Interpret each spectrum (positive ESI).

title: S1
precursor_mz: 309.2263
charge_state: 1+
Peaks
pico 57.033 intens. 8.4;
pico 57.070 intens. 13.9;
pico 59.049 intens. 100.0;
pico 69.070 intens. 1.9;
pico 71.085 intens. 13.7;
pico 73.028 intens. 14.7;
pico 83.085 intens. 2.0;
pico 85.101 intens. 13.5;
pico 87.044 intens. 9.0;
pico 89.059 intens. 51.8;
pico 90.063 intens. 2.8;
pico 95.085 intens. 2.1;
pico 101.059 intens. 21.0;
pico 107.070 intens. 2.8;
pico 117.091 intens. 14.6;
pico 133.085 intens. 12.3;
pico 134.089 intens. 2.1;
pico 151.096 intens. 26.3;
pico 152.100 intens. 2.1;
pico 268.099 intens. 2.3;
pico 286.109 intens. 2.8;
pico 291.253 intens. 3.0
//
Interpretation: Ion C15H33O6+, likely [M+H]+ of C15H32O6; structure open. Likely class: Organooxygen compounds. Elutes at 28.4 min.
Assigned peaks: 57.033 = C3H5O+ | 57.070 = C4H9+ | 59.049 = C3H7O+ | 71.085 = C5H11+ | 73.028 = C3H5O2+ | 85.101 = C6H13+ | 87.044 = C4H7O2+ | 89.059 = C4H9O2+ | 101.059 = C5H9O2+ | 117.091 = C6H13O2+ | 151.096 = C6H15O4+

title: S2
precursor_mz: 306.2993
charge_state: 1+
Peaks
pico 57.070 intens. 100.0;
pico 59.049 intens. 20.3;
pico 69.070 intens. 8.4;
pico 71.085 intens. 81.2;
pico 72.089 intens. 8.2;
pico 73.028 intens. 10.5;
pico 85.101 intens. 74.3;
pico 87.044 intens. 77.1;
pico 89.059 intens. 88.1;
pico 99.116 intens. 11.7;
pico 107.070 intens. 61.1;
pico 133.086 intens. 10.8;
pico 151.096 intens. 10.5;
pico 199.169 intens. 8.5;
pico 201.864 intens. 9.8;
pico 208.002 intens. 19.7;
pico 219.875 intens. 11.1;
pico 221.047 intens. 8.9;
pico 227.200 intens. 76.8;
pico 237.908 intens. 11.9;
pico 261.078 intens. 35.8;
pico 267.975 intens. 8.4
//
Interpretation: Ion C17H40NO3+, likely [M+NH4]+ of C17H36O3; structure open. Elutes at 28.3 min.
Assigned peaks: 57.070 = C4H9+ | 59.049 = C3H7O+ | 69.070 = C5H9+ | 71.085 = C5H11+ | 73.028 = C3H5O2+ | 85.101 = C6H13+ | 87.044 = C4H7O2+ | 99.116 = C7H15+ | 107.070 = C4H11O3+

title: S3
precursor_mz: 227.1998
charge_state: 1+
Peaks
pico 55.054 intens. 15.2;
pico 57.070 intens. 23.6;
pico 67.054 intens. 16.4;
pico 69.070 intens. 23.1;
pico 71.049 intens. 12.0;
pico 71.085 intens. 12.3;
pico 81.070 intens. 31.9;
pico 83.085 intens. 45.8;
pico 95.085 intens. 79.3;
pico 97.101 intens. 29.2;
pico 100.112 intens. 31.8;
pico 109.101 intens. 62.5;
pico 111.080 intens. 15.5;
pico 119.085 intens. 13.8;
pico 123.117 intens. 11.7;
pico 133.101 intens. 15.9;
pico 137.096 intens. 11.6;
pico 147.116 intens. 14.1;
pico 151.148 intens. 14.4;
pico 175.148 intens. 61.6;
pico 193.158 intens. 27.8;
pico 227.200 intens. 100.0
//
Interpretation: Ion C14H27O2+, likely [M+H]+ of C14H26O2; structure open. Elutes at 28.4 min.
Assigned peaks: 55.054 = C4H7+ | 57.070 = C4H9+ | 67.054 = C5H7+ | 69.070 = C5H9+ | 71.049 = C4H7O+ | 71.085 = C5H11+ | 81.070 = C6H9+ | 83.085 = C6H11+ | 95.085 = C7H11+ | 97.101 = C7H13+ | 109.101 = C8H13+ | 111.080 = C7H11O+ | 119.085 = C9H11+ | 123.117 = C9H15+ | 147.116 = C11H15+ (loss of C3H12O2) | 151.148 = C11H19+ (loss of C3H8O2) | 175.148 = C13H19+ (loss of CH8O2) | 193.158 = C13H21O+ (loss of CH6O) | 227.200 = C14H27O2+ precursor

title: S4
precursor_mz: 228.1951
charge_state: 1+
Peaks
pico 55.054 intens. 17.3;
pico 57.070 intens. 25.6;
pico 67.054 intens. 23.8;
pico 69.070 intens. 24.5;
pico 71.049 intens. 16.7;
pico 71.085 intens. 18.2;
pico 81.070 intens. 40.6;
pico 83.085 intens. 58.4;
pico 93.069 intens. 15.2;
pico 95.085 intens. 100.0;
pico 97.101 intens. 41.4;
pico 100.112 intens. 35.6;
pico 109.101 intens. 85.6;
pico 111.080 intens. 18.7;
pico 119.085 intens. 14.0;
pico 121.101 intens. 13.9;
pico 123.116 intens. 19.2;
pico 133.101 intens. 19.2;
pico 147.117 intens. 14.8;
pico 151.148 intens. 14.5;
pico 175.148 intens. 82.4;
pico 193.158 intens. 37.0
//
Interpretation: Composition C13H26NO2+; not identified further. Likely class: Fatty Acyls. Elutes at 28.4 min.
Assigned peaks: 55.054 = C4H7+ | 57.070 = C4H9+ | 67.054 = C5H7+ | 69.070 = C5H9+ | 71.049 = C4H7O+ | 71.085 = C5H11+ | 81.070 = C6H9+ | 83.085 = C6H11+ | 93.069 = C7H9+ | 95.085 = C7H11+ | 97.101 = C7H13+ | 100.112 = C6H14N+ | 109.101 = C8H13+ | 111.080 = C7H11O+ | 119.085 = C9H11+ | 121.101 = C9H13+ | 123.116 = C9H15+ | 147.117 = C11H15+ (loss of C2H11NO2) | 151.148 = C11H19+ (loss of C2H7NO2) | 175.148 = C13H19+ (loss of 2 H2O + NH3) | 193.158 = C13H21O+ (loss of H2O + NH3)

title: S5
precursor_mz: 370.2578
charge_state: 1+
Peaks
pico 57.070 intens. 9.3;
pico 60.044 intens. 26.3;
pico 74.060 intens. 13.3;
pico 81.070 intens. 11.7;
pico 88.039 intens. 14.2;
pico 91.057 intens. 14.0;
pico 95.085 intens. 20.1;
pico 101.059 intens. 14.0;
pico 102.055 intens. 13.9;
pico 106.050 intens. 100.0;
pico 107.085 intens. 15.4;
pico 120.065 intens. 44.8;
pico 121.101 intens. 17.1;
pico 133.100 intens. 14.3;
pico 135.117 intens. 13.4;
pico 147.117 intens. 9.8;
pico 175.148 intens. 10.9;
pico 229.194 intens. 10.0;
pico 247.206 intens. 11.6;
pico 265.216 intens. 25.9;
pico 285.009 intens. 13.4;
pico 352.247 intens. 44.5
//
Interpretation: Ion C20H36NO5+, likely [M+H]+ of C20H35NO5; structure open. Likely class: Carboxylic acids and derivatives. Elutes at 28.4 min.
Assigned peaks: 57.070 = C4H9+ | 60.044 = C2H6NO+ | 74.060 = C3H8NO+ | 81.070 = C6H9+ | 88.039 = C3H6NO2+ | 95.085 = C7H11+ | 101.059 = C5H9O2+ | 102.055 = C4H8NO2+ | 106.050 = C3H8NO3+ | 107.085 = C8H11+ | 120.065 = C4H10NO3+ | 121.101 = C9H13+ | 135.117 = C10H15+ | 147.117 = C11H15+ | 175.148 = C13H19+ | 229.194 = C17H25+ | 247.206 = C17H27O+ | 265.216 = C17H29O2+ | 352.247 = C20H34NO4+ (loss of H2O)

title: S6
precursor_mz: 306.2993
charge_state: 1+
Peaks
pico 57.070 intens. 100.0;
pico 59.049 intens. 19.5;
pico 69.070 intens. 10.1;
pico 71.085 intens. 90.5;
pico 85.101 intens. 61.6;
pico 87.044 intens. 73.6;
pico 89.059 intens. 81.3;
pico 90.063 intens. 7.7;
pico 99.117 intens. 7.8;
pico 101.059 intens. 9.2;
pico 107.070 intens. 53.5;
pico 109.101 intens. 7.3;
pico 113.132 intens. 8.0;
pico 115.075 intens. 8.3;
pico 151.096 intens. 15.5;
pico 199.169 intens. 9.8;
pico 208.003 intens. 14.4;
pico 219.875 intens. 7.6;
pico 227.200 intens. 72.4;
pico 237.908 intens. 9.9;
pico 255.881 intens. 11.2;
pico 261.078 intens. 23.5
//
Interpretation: Ion C17H40NO3+, likely [M+NH4]+ of C17H36O3; structure open. Elutes at 28.4 min.
Assigned peaks: 57.070 = C4H9+ | 59.049 = C3H7O+ | 69.070 = C5H9+ | 71.085 = C5H11+ | 85.101 = C6H13+ | 87.044 = C4H7O2+ | 99.117 = C7H15+ | 101.059 = C5H9O2+ | 107.070 = C4H11O3+ | 109.101 = C8H13+ | 113.132 = C8H17+ | 115.075 = C6H11O2+

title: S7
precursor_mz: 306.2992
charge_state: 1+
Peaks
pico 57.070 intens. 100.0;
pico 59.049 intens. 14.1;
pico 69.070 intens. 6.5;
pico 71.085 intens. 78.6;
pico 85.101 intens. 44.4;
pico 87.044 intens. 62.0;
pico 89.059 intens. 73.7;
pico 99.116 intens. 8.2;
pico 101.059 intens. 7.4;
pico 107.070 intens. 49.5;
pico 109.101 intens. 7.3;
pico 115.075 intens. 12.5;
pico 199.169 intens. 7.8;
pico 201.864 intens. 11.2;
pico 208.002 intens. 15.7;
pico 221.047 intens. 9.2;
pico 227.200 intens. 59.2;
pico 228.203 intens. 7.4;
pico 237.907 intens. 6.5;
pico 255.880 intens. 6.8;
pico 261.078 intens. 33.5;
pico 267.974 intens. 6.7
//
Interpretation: Ion C17H40NO3+, likely [M+NH4]+ of C17H36O3; structure open. Elutes at 28.4 min.
Assigned peaks: 57.070 = C4H9+ | 59.049 = C3H7O+ | 69.070 = C5H9+ | 71.085 = C5H11+ | 85.101 = C6H13+ | 87.044 = C4H7O2+ | 99.116 = C7H15+ | 101.059 = C5H9O2+ | 107.070 = C4H11O3+ | 109.101 = C8H13+ | 115.075 = C6H11O2+

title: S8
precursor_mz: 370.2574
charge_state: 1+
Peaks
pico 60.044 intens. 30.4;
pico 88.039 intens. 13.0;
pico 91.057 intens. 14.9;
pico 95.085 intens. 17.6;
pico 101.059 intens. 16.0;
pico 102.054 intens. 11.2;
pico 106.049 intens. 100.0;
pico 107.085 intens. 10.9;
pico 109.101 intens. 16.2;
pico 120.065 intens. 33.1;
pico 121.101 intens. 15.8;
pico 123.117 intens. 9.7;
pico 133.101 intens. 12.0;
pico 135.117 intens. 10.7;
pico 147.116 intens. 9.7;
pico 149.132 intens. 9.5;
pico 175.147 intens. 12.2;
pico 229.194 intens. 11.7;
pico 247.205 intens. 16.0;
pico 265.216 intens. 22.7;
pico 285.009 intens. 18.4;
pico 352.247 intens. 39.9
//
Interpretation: Ion C20H36NO5+, likely [M+H]+ of C20H35NO5; structure open. Likely class: Carboxylic acids and derivatives. Elutes at 28.3 min.
Assigned peaks: 60.044 = C2H6NO+ | 88.039 = C3H6NO2+ | 95.085 = C7H11+ | 101.059 = C5H9O2+ | 102.054 = C4H8NO2+ | 106.049 = C3H8NO3+ | 107.085 = C8H11+ | 109.101 = C8H13+ | 120.065 = C4H10NO3+ | 121.101 = C9H13+ | 123.117 = C9H15+ | 135.117 = C10H15+ | 147.116 = C11H15+ | 149.132 = C11H17+ | 175.147 = C13H19+ | 229.194 = C17H25+ | 247.205 = C17H27O+ | 265.216 = C17H29O2+ | 352.247 = C20H34NO4+ (loss of H2O)

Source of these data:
Sample origin: Archangium primigenium
MS platform: Orbitrap Fusion
Method: Orbitrap Fusion
Data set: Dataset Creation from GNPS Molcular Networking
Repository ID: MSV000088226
